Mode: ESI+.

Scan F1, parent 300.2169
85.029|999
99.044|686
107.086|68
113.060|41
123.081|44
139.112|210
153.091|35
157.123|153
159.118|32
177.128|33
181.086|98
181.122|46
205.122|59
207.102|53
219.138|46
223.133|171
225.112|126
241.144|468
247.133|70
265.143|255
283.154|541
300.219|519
Ion formula C16H30NO4+; adduct and structure open. Class: Fatty Acyls. It comes off at 6.6 min.
Peaks:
  m/z 85.029 C4H5O2+
  m/z 99.044 C5H7O2+
  m/z 107.086 C8H11+ loss of C8H19NO4
  m/z 113.060 C6H9O2+ loss of C10H21NO2
  m/z 123.081 C8H11O+ loss of C8H19NO3
  m/z 139.112 C9H15O+ loss of C7H15NO3
  m/z 157.123 C9H17O2+ loss of C7H13NO2
  m/z 181.122 C11H17O2+ loss of C5H13NO2
  m/z 205.122 C13H17O2+ loss of C3H13NO2
  m/z 219.138 C14H19O2+ loss of C2H11NO2
  m/z 223.133 C13H19O3+ loss of C3H11NO
  m/z 241.144 C13H21O4+ loss of C3H9N
  m/z 300.219 C16H30NO4+ precursor

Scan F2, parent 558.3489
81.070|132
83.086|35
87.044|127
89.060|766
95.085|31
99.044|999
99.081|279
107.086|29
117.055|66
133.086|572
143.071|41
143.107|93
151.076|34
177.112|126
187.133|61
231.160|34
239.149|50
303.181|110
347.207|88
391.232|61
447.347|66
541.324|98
Ion C25H52NO12+, likely [M+NH4]+ of C25H48O12; structure open. It comes off at 6.6 min.
Peaks:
  m/z 81.070 C6H9+
  m/z 87.044 C4H7O2+
  m/z 89.060 C4H9O2+
  m/z 99.044 C5H7O2+
  m/z 99.081 C6H11O+
  m/z 117.055 C5H9O3+
  m/z 133.086 C6H13O3+
  m/z 143.071 C7H11O3+
  m/z 143.107 C8H15O2+
  m/z 177.112 C8H17O4+
  m/z 187.133 C10H19O3+
  m/z 239.149 C10H23O6+
  m/z 303.181 C15H27O6+

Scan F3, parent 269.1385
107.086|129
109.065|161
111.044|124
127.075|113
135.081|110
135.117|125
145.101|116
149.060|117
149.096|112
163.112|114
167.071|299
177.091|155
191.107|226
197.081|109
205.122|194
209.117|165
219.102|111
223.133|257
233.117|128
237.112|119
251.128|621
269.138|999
Ion formula C14H21O5+; adduct and structure open. It comes off at 6.6 min.
Peaks:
  m/z 107.086 C8H11+ loss of C6H10O5
  m/z 109.065 C7H9O+ loss of C7H12O4
  m/z 111.044 C6H7O2+ loss of C8H14O3
  m/z 127.075 C7H11O2+ loss of C7H10O3
  m/z 135.081 C9H11O+ loss of C5H10O4
  m/z 135.117 C10H15+ loss of C4H6O5
  m/z 145.101 C11H13+ loss of C3H8O5
  m/z 149.060 C9H9O2+ loss of C5H12O3
  m/z 149.096 C10H13O+ loss of C4H8O4
  m/z 163.112 C11H15O+ loss of C3H6O4
  m/z 167.071 C9H11O3+ loss of C5H10O2
  m/z 177.091 C11H13O2+ loss of C3H8O3
  m/z 191.107 C12H15O2+ loss of C2H6O3
  m/z 197.081 C10H13O4+ loss of C4H8O
  m/z 205.122 C13H17O2+ loss of CH2O2 + H2O
  m/z 209.117 C12H17O3+ loss of C2H4O2
  m/z 219.102 C13H15O3+ loss of CH6O2
  m/z 223.133 C13H19O3+ loss of CH2O2
  m/z 233.117 C14H17O3+ loss of 2 H2O
  m/z 237.112 C13H17O4+ loss of CH4O
  m/z 251.128 C14H19O4+ loss of H2O
  m/z 269.138 C14H21O5+ precursor

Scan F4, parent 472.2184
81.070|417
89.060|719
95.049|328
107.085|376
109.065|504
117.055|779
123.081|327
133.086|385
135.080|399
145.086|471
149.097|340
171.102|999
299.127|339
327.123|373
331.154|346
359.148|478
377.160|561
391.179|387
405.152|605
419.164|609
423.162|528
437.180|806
Ion C22H34NO10+, likely [M+NH4]+ of C22H30O10; structure open. It comes off at 6.6 min.
Peaks:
  m/z 81.070 C6H9+
  m/z 89.060 C4H9O2+
  m/z 95.049 C6H7O+
  m/z 107.085 C8H11+
  m/z 109.065 C7H9O+
  m/z 117.055 C5H9O3+
  m/z 123.081 C8H11O+
  m/z 133.086 C6H13O3+
  m/z 135.080 C9H11O+
  m/z 145.086 C7H13O3+
  m/z 149.097 C10H13O+
  m/z 171.102 C9H15O3+
  m/z 327.123 C19H19O5+ loss of C3H15NO5
  m/z 331.154 C19H23O5+ loss of C3H11NO5
  m/z 359.148 C20H23O6+ loss of C2H11NO4
  m/z 377.160 C20H25O7+ loss of C2H9NO3
  m/z 437.180 C22H29O9+ loss of H2O + NH3

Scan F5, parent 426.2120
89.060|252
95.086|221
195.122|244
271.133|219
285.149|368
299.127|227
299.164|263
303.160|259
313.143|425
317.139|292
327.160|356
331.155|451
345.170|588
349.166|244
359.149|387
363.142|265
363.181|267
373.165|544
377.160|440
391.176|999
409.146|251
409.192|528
Ion C21H32NO8+, likely [M+NH4]+ of C21H28O8; structure open. It comes off at 6.6 min.
Peaks:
  m/z 89.060 C4H9O2+
  m/z 95.086 C7H11+
  m/z 195.122 C8H19O5+
  m/z 285.149 C18H21O3+ loss of C3H11NO5
  m/z 299.127 C18H19O4+ loss of C3H13NO4
  m/z 299.164 C19H23O3+ loss of C2H9NO5
  m/z 303.160 C18H23O4+ loss of C3H9NO4
  m/z 313.143 C19H21O4+ loss of C2H11NO4
  m/z 317.139 C18H21O5+ loss of C3H11NO3
  m/z 327.160 C20H23O4+ loss of CH9NO4
  m/z 331.155 C19H23O5+ loss of C2H9NO3
  m/z 345.170 C20H25O5+ loss of CH7NO3
  m/z 349.166 C19H25O6+ loss of C2H7NO2
  m/z 359.149 C20H23O6+ loss of CH9NO2
  m/z 363.181 C20H27O6+ loss of CH5NO2
  m/z 373.165 C21H25O6+ loss of 2 H2O + NH3
  m/z 377.160 C20H25O7+ loss of CH7NO
  m/z 391.176 C21H27O7+ loss of H2O + NH3

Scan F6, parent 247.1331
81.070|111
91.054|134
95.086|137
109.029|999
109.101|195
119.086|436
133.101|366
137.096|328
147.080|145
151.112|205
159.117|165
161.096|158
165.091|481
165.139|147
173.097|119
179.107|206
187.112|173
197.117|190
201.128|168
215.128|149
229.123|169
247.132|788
Ion formula C15H19O3+; adduct and structure open. It comes off at 6.6 min.
Peaks:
  m/z 81.070 C6H9+ loss of C9H10O3
  m/z 91.054 C7H7+ loss of C8H12O3
  m/z 95.086 C7H11+ loss of C8H8O3
  m/z 109.029 C6H5O2+ loss of C9H14O
  m/z 109.101 C8H13+ loss of C7H6O3
  m/z 119.086 C9H11+ loss of C6H8O3
  m/z 133.101 C10H13+ loss of C5H6O3
  m/z 137.096 C9H13O+ loss of C6H6O2
  m/z 147.080 C10H11O+ loss of C5H8O2
  m/z 151.112 C10H15O+ loss of C5H4O2
  m/z 159.117 C12H15+ loss of C3H4O3
  m/z 161.096 C11H13O+ loss of C4H6O2
  m/z 165.091 C10H13O2+ loss of C5H6O
  m/z 173.097 C12H13O+ loss of C3H6O2
  m/z 179.107 C11H15O2+ loss of C4H4O
  m/z 187.112 C13H15O+ loss of C2H4O2
  m/z 197.117 C11H17O3+ loss of C4H2
  m/z 201.128 C14H17O+ loss of CH2O2
  m/z 229.123 C15H17O2+ loss of H2O
  m/z 247.132 C15H19O3+ precursor

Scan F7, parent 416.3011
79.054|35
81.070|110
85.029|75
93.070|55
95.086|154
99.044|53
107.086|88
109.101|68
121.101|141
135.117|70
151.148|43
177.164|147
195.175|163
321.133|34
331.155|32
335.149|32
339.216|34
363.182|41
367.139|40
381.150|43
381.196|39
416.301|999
Lipid: CAR 15:1;O2 (C22H41NO6, [M+H]+). It comes off at 6.6 min.
Peaks:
  m/z 79.054 C6H7+
  m/z 81.070 C6H9+
  m/z 85.029 C4H5O2+
  m/z 93.070 C7H9+
  m/z 95.086 C7H11+
  m/z 99.044 C5H7O2+
  m/z 107.086 C8H11+
  m/z 109.101 C8H13+
  m/z 121.101 C9H13+
  m/z 135.117 C10H15+
  m/z 151.148 C11H19+
  m/z 177.164 C13H21+
  m/z 195.175 C13H23O+
  m/z 339.216 C19H31O5+ loss of C3H11NO
  m/z 416.301 C22H42NO6+ precursor

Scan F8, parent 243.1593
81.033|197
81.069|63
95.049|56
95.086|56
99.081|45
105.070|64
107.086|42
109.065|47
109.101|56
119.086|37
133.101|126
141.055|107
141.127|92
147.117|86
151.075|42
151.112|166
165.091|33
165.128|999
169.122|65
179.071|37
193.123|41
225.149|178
Ion C13H23O4+, likely [M+H]+ of C13H22O4; structure open. It comes off at 6.6 min.
Peaks:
  m/z 81.033 C5H5O+ loss of C8H18O3
  m/z 81.069 C6H9+ loss of C7H14O4
  m/z 95.049 C6H7O+ loss of C7H16O3
  m/z 95.086 C7H11+ loss of C6H12O4
  m/z 99.081 C6H11O+ loss of C7H12O3
  m/z 105.070 C8H9+ loss of C5H14O4
  m/z 107.086 C8H11+ loss of C5H12O4
  m/z 109.065 C7H9O+ loss of C6H14O3
  m/z 109.101 C8H13+ loss of C5H10O4
  m/z 133.101 C10H13+ loss of C3H10O4
  m/z 141.055 C7H9O3+ loss of C6H14O
  m/z 141.127 C9H17O+ loss of C4H6O3
  m/z 147.117 C11H15+ loss of C2H8O4
  m/z 151.112 C10H15O+ loss of C3H8O3
  m/z 165.128 C11H17O+ loss of C2H6O3
  m/z 169.122 C10H17O2+ loss of C3H6O2
  m/z 193.123 C12H17O2+ loss of CH6O2
  m/z 225.149 C13H21O3+ loss of H2O

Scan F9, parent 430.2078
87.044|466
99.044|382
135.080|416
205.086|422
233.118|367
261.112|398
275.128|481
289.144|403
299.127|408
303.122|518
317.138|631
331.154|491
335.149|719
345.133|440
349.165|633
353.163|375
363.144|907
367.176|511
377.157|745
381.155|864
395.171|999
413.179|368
Ion C20H32NO9+, likely [M+NH4]+ of C20H28O9; structure open. It comes off at 6.7 min.
Peaks:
  m/z 87.044 C4H7O2+
  m/z 99.044 C5H7O2+
  m/z 135.080 C9H11O+
  m/z 205.086 C12H13O3+
  m/z 233.118 C14H17O3+ loss of C6H15NO6
  m/z 289.144 C17H21O4+ loss of C3H11NO5
  m/z 299.127 C18H19O4+ loss of C2H13NO5
  m/z 303.122 C17H19O5+ loss of C3H13NO4
  m/z 317.138 C18H21O5+ loss of C2H11NO4
  m/z 331.154 C19H23O5+ loss of CH9NO4
  m/z 335.149 C18H23O6+ loss of C2H9NO3
  m/z 345.133 C19H21O6+ loss of CH11NO3
  m/z 349.165 C19H25O6+ loss of CH7NO3
  m/z 363.144 C19H23O7+ loss of CH9NO2
  m/z 367.176 C19H27O7+ loss of CH5NO2
  m/z 381.155 C19H25O8+ loss of CH7NO
  m/z 395.171 C20H27O8+ loss of H2O + NH3

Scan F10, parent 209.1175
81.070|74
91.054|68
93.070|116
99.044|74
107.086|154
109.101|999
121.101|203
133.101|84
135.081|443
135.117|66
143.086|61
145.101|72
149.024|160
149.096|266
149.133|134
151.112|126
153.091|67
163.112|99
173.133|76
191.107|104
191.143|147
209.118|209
Ion formula C12H17O3+; adduct and structure open. It comes off at 6.7 min.
Peaks:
  m/z 81.070 C6H9+ loss of C6H8O3
  m/z 91.054 C7H7+ loss of C5H10O3
  m/z 93.070 C7H9+ loss of C5H8O3
  m/z 99.044 C5H7O2+ loss of C7H10O
  m/z 107.086 C8H11+ loss of C4H6O3
  m/z 109.101 C8H13+ loss of C4H4O3
  m/z 121.101 C9H13+ loss of C3H4O3
  m/z 133.101 C10H13+ loss of C2H4O3
  m/z 135.081 C9H11O+ loss of C3H6O2
  m/z 135.117 C10H15+ loss of C2H2O3
  m/z 143.086 C11H11+ loss of CH6O3
  m/z 145.101 C11H13+ loss of CH2O2 + H2O
  m/z 149.096 C10H13O+ loss of C2H4O2
  m/z 151.112 C10H15O+ loss of C2H2O2
  m/z 153.091 C9H13O2+ loss of C3H4O
  m/z 163.112 C11H15O+ loss of CH2O2
  m/z 191.107 C12H15O2+ loss of H2O
  m/z 209.118 C12H17O3+ precursor

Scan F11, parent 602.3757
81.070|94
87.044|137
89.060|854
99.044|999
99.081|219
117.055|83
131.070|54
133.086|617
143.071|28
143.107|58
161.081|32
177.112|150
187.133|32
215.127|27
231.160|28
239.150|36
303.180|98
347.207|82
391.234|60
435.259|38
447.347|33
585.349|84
Ion C27H56NO13+, likely [M+NH4]+ of C27H52O13; structure open. It comes off at 6.7 min.
Peaks:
  m/z 81.070 C6H9+
  m/z 87.044 C4H7O2+
  m/z 89.060 C4H9O2+
  m/z 99.044 C5H7O2+
  m/z 99.081 C6H11O+
  m/z 117.055 C5H9O3+
  m/z 131.070 C6H11O3+
  m/z 133.086 C6H13O3+
  m/z 143.107 C8H15O2+
  m/z 177.112 C8H17O4+
  m/z 303.180 C15H27O6+
  m/z 585.349 C27H53O13+ loss of NH3

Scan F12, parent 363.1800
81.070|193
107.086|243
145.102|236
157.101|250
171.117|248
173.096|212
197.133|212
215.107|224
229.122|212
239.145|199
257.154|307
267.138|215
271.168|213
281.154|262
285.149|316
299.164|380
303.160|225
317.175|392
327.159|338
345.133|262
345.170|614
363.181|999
Ion formula C20H27O6+; adduct and structure open. It comes off at 6.7 min.
Peaks:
  m/z 81.070 C6H9+
  m/z 107.086 C8H11+
  m/z 145.102 C11H13+
  m/z 157.101 C12H13+
  m/z 171.117 C13H15+ loss of C7H12O6
  m/z 173.096 C12H13O+ loss of C8H14O5
  m/z 197.133 C15H17+ loss of C5H10O6
  m/z 215.107 C14H15O2+ loss of C6H12O4
  m/z 229.122 C15H17O2+ loss of C5H10O4
  m/z 257.154 C17H21O2+ loss of C3H6O4
  m/z 267.138 C18H19O2+ loss of C2H8O4
  m/z 281.154 C19H21O2+ loss of CH6O4
  m/z 285.149 C18H21O3+ loss of C2H6O3
  m/z 299.164 C19H23O3+ loss of CH2O2 + H2O
  m/z 303.160 C18H23O4+ loss of C2H4O2
  m/z 317.175 C19H25O4+ loss of CH2O2
  m/z 327.159 C20H23O4+ loss of 2 H2O
  m/z 345.170 C20H25O5+ loss of H2O
  m/z 363.181 C20H27O6+ precursor

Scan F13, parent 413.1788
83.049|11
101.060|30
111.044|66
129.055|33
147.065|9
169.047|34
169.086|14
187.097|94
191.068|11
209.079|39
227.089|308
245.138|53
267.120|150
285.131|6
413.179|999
Ion C18H30NaO9+, likely [M+Na]+ of C18H30O9; structure open. It comes off at 6.7 min.
Peaks:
  m/z 101.060 C5H9O2+
  m/z 111.044 C6H7O2+
  m/z 129.055 C6H9O3+
  m/z 169.047 C6H10NaO4+
  m/z 169.086 C9H13O3+
  m/z 187.097 C9H15O4+
  m/z 209.079 C9H14NaO4+
  m/z 227.089 C9H16NaO5+ loss of C9H14O4
  m/z 245.138 C12H21O5+ loss of C6H9NaO4
  m/z 267.120 C12H20NaO5+ loss of C6H10O4
  m/z 413.179 C18H30NaO9+ precursor

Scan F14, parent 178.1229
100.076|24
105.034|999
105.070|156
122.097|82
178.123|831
Ion formula C11H16NO+; adduct and structure open. It comes off at 6.7 min.
Peaks:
  m/z 105.034 C7H5O+ loss of C4H11N
  m/z 105.070 C8H9+ loss of C3H7NO
  m/z 122.097 C8H12N+ loss of C3H4O
  m/z 178.123 C11H16NO+ precursor

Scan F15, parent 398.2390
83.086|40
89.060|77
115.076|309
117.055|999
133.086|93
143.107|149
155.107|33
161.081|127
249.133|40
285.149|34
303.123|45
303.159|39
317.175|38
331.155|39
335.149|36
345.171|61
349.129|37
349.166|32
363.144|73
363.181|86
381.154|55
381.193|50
Ion C17H36NO9+, likely [M+NH4]+ of C17H32O9; structure open. It comes off at 6.7 min.
Possible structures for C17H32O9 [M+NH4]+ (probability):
  C=COCCOCCOCCOCCOCCOCCOCC(=O)OC 0.44
  C=COCCOCCOCCOCCOCCOCCOCCC(=O)O 0.05
  CCCC(=O)OCCOCCOCCOCCOCCOCC(=O)OC 0.03
  not listed 0.48
Peaks:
  m/z 83.086 C6H11+
  m/z 89.060 C4H9O2+
  m/z 115.076 C6H11O2+
  m/z 117.055 C5H9O3+
  m/z 133.086 C6H13O3+
  m/z 143.107 C8H15O2+
  m/z 161.081 C7H13O4+
  m/z 249.133 C11H21O6+ loss of C6H15NO3

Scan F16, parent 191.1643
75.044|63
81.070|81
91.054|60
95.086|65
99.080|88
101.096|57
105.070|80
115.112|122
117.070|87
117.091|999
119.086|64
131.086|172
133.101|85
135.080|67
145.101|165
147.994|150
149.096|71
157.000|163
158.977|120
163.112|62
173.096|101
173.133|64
Ion C10H23O3+, likely [M+H]+ of C10H22O3; structure open. It comes off at 6.7 min.
Peaks:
  m/z 75.044 C3H7O2+ loss of C7H16O
  m/z 81.070 C6H9+ loss of C4H14O3
  m/z 95.086 C7H11+ loss of C3H12O3
  m/z 99.080 C6H11O+ loss of C4H12O2
  m/z 101.096 C6H13O+ loss of C4H10O2
  m/z 115.112 C7H15O+ loss of C3H8O2
  m/z 117.091 C6H13O2+ loss of C4H10O

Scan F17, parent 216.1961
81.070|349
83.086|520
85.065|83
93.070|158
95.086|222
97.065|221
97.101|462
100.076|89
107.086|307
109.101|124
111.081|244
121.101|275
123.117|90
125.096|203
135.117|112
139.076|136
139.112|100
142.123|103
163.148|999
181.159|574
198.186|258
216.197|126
Ion formula C12H26NO2+; adduct and structure open. It comes off at 6.8 min.
Peaks:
  m/z 81.070 C6H9+ loss of C6H17NO2
  m/z 83.086 C6H11+ loss of C6H15NO2
  m/z 85.065 C5H9O+ loss of C7H17NO
  m/z 93.070 C7H9+ loss of C5H17NO2
  m/z 95.086 C7H11+ loss of C5H15NO2
  m/z 97.065 C6H9O+ loss of C6H17NO
  m/z 97.101 C7H13+ loss of C5H13NO2
  m/z 100.076 C5H10NO+ loss of C7H16O
  m/z 107.086 C8H11+ loss of C4H15NO2
  m/z 109.101 C8H13+ loss of C4H13NO2
  m/z 111.081 C7H11O+ loss of C5H15NO
  m/z 121.101 C9H13+ loss of C3H13NO2
  m/z 123.117 C9H15+ loss of C3H11NO2
  m/z 135.117 C10H15+ loss of C2H11NO2
  m/z 139.112 C9H15O+ loss of C3H11NO
  m/z 142.123 C8H16NO+ loss of C4H10O
  m/z 163.148 C12H19+ loss of 2 H2O + NH3
  m/z 181.159 C12H21O+ loss of H2O + NH3
  m/z 198.186 C12H24NO+ loss of H2O
  m/z 216.197 C12H26NO2+ precursor

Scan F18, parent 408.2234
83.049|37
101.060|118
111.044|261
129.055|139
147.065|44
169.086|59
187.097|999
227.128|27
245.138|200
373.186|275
Ion C18H34NO9+, likely [M+NH4]+ of C18H30O9; structure open. Class: Carboxylic acids and derivatives. It comes off at 6.8 min.
Possible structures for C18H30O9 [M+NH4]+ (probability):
  CC(COC(=O)CCCCC(=O)O)OCC(C)OC(=O)CCCCC(=O)O 0.19
  CC(COCC(C)OC(=O)CCCCC(=O)O)OC(=O)CCCCC(=O)O (in silico) 0.08
  not listed 0.73
Peaks:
  m/z 101.060 C5H9O2+
  m/z 111.044 C6H7O2+
  m/z 129.055 C6H9O3+
  m/z 147.065 C6H11O4+
  m/z 169.086 C9H13O3+
  m/z 187.097 C9H15O4+
  m/z 245.138 C12H21O5+ loss of C6H13NO4
  m/z 373.186 C18H29O8+ loss of H2O + NH3

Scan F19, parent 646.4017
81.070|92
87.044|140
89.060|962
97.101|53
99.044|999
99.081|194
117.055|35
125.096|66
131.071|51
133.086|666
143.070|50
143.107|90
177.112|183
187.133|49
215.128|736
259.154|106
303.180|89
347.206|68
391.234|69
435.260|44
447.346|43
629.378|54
Ion C29H60NO14+, likely [M+NH4]+ of C29H56O14; structure open. It comes off at 6.8 min.
Possible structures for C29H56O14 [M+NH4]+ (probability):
  C#CCOCCOCCOCCOCCOCCOCCOCCOCCOCCOCCOCCOCCOCCO 0.21
  not listed 0.79
Peaks:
  m/z 81.070 C6H9+
  m/z 87.044 C4H7O2+
  m/z 89.060 C4H9O2+
  m/z 97.101 C7H13+
  m/z 99.044 C5H7O2+
  m/z 99.081 C6H11O+
  m/z 125.096 C8H13O+
  m/z 131.071 C6H11O3+
  m/z 133.086 C6H13O3+
  m/z 143.070 C7H11O3+
  m/z 143.107 C8H15O2+
  m/z 177.112 C8H17O4+
  m/z 187.133 C10H19O3+
  m/z 215.128 C11H19O4+
  m/z 259.154 C13H23O5+
  m/z 303.180 C15H27O6+
  m/z 347.206 C17H31O7+

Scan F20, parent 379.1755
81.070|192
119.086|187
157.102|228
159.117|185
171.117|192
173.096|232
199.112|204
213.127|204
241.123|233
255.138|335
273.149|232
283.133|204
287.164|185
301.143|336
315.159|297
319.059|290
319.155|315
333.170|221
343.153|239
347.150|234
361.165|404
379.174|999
Ion formula C20H27O7+; adduct and structure open. It comes off at 6.8 min.
Peaks:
  m/z 81.070 C6H9+
  m/z 119.086 C9H11+
  m/z 157.102 C12H13+
  m/z 159.117 C12H15+
  m/z 171.117 C13H15+
  m/z 173.096 C12H13O+
  m/z 199.112 C14H15O+ loss of C6H12O6
  m/z 213.127 C15H17O+ loss of C5H10O6
  m/z 241.123 C16H17O2+ loss of C4H10O5
  m/z 255.138 C17H19O2+ loss of C3H8O5
  m/z 273.149 C17H21O3+ loss of C3H6O4
  m/z 283.133 C18H19O3+ loss of C2H8O4
  m/z 287.164 C18H23O3+ loss of C2H4O4
  m/z 301.143 C18H21O4+ loss of C2H6O3
  m/z 315.159 C19H23O4+ loss of CH2O2 + H2O
  m/z 319.155 C18H23O5+ loss of C2H4O2
  m/z 333.170 C19H25O5+ loss of CH2O2
  m/z 343.153 C20H23O5+ loss of 2 H2O
  m/z 347.150 C19H23O6+ loss of CH4O
  m/z 361.165 C20H25O6+ loss of H2O
  m/z 379.174 C20H27O7+ precursor

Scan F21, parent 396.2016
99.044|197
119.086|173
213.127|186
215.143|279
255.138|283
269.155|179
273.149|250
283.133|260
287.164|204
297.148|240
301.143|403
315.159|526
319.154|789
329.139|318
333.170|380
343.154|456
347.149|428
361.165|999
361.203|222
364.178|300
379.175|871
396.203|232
Ion C20H30NO7+, likely [M+NH4]+ of C20H26O7; structure open. It comes off at 6.8 min.
Peaks:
  m/z 99.044 C5H7O2+
  m/z 119.086 C9H11+
  m/z 213.127 C15H17O+ loss of C5H13NO6
  m/z 215.143 C15H19O+ loss of C5H11NO6
  m/z 255.138 C17H19O2+ loss of C3H11NO5
  m/z 269.155 C18H21O2+ loss of C2H9NO5
  m/z 273.149 C17H21O3+ loss of C3H9NO4
  m/z 283.133 C18H19O3+ loss of C2H11NO4
  m/z 287.164 C18H23O3+ loss of C2H7NO4
  m/z 297.148 C19H21O3+ loss of CH9NO4
  m/z 301.143 C18H21O4+ loss of C2H9NO3
  m/z 315.159 C19H23O4+ loss of CH7NO3
  m/z 319.154 C18H23O5+ loss of C2H7NO2
  m/z 329.139 C19H21O5+ loss of CH9NO2
  m/z 333.170 C19H25O5+ loss of CH5NO2
  m/z 343.154 C20H23O5+ loss of 2 H2O + NH3
  m/z 347.149 C19H23O6+ loss of CH7NO
  m/z 361.165 C20H25O6+ loss of H2O + NH3
  m/z 379.175 C20H27O7+ loss of NH3
  m/z 396.203 C20H30NO7+ precursor

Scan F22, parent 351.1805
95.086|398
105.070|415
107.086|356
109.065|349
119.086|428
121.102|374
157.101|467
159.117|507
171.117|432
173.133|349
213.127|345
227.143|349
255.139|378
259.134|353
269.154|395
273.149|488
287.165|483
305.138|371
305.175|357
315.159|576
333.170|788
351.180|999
Ion formula C19H27O6+; adduct and structure open. It comes off at 6.8 min.
Peaks:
  m/z 95.086 C7H11+
  m/z 105.070 C8H9+
  m/z 107.086 C8H11+
  m/z 109.065 C7H9O+
  m/z 119.086 C9H11+
  m/z 121.102 C9H13+
  m/z 157.101 C12H13+ loss of C7H14O6
  m/z 159.117 C12H15+ loss of C7H12O6
  m/z 171.117 C13H15+ loss of C6H12O6
  m/z 173.133 C13H17+ loss of C6H10O6
  m/z 213.127 C15H17O+ loss of C4H10O5
  m/z 227.143 C16H19O+ loss of C3H8O5
  m/z 255.139 C17H19O2+ loss of C2H8O4
  m/z 269.154 C18H21O2+ loss of CH6O4
  m/z 273.149 C17H21O3+ loss of C2H6O3
  m/z 287.165 C18H23O3+ loss of CH2O2 + H2O
  m/z 305.138 C17H21O5+ loss of C2H6O
  m/z 305.175 C18H25O4+ loss of CH2O2
  m/z 315.159 C19H23O4+ loss of 2 H2O
  m/z 333.170 C19H25O5+ loss of H2O
  m/z 351.180 C19H27O6+ precursor

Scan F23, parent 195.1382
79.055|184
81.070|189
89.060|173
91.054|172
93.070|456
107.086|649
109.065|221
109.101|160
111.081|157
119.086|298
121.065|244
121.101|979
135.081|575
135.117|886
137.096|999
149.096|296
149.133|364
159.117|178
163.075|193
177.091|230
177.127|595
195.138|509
Ion formula C12H19O2+; adduct and structure open. It comes off at 6.8 min.
Peaks:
  m/z 79.055 C6H7+ loss of C6H12O2
  m/z 81.070 C6H9+ loss of C6H10O2
  m/z 91.054 C7H7+ loss of C5H12O2
  m/z 93.070 C7H9+ loss of C5H10O2
  m/z 107.086 C8H11+ loss of C4H8O2
  m/z 109.065 C7H9O+ loss of C5H10O
  m/z 109.101 C8H13+ loss of C4H6O2
  m/z 111.081 C7H11O+ loss of C5H8O
  m/z 119.086 C9H11+ loss of C3H8O2
  m/z 121.065 C8H9O+ loss of C4H10O
  m/z 121.101 C9H13+ loss of C3H6O2
  m/z 135.081 C9H11O+ loss of C3H8O
  m/z 135.117 C10H15+ loss of C2H4O2
  m/z 137.096 C9H13O+ loss of C3H6O
  m/z 149.096 C10H13O+ loss of C2H6O
  m/z 149.133 C11H17+ loss of CH2O2
  m/z 159.117 C12H15+ loss of 2 H2O
  m/z 177.127 C12H17O+ loss of H2O
  m/z 195.138 C12H19O2+ precursor

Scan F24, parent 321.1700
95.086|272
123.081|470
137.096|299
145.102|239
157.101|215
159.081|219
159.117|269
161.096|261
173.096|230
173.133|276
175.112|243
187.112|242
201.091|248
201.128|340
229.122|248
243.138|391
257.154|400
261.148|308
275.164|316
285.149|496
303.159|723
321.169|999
Ion C18H25O5+, likely [M+H]+ of C18H24O5; structure open. It comes off at 6.8 min.
Peaks:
  m/z 95.086 C7H11+
  m/z 123.081 C8H11O+ loss of C10H14O4
  m/z 137.096 C9H13O+ loss of C9H12O4
  m/z 145.102 C11H13+ loss of C7H12O5
  m/z 157.101 C12H13+ loss of C6H12O5
  m/z 159.081 C11H11O+ loss of C7H14O4
  m/z 159.117 C12H15+ loss of C6H10O5
  m/z 161.096 C11H13O+ loss of C7H12O4
  m/z 173.096 C12H13O+ loss of C6H12O4
  m/z 173.133 C13H17+ loss of C5H8O5
  m/z 175.112 C12H15O+ loss of C6H10O4
  m/z 187.112 C13H15O+ loss of C5H10O4
  m/z 201.091 C13H13O2+ loss of C5H12O3
  m/z 201.128 C14H17O+ loss of C4H8O4
  m/z 229.122 C15H17O2+ loss of C3H8O3
  m/z 243.138 C16H19O2+ loss of C2H6O3
  m/z 257.154 C17H21O2+ loss of CH2O2 + H2O
  m/z 261.148 C16H21O3+ loss of C2H4O2
  m/z 275.164 C17H23O3+ loss of CH2O2
  m/z 285.149 C18H21O3+ loss of 2 H2O
  m/z 303.159 C18H23O4+ loss of H2O
  m/z 321.169 C18H25O5+ precursor

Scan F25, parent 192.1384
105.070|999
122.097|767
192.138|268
Ion C12H18NO+, likely [M+H]+ of C12H17NO; structure open. It comes off at 6.8 min.
Possible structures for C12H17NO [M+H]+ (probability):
  N-Phenethylisobutyramide, CC(C)C(=O)NCCc1ccccc1 0.12
  C4 0 N-Acyl 2-phenylethylamine, CCCC(=O)NCCc1ccccc1 0.05
  not listed 0.83
Peaks:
  m/z 105.070 C8H9+ loss of C4H9NO
  m/z 122.097 C8H12N+ loss of C4H6O
  m/z 192.138 C12H18NO+ precursor

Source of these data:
Source given for the study: environmental samples
MS platform: Q Exactive
Sample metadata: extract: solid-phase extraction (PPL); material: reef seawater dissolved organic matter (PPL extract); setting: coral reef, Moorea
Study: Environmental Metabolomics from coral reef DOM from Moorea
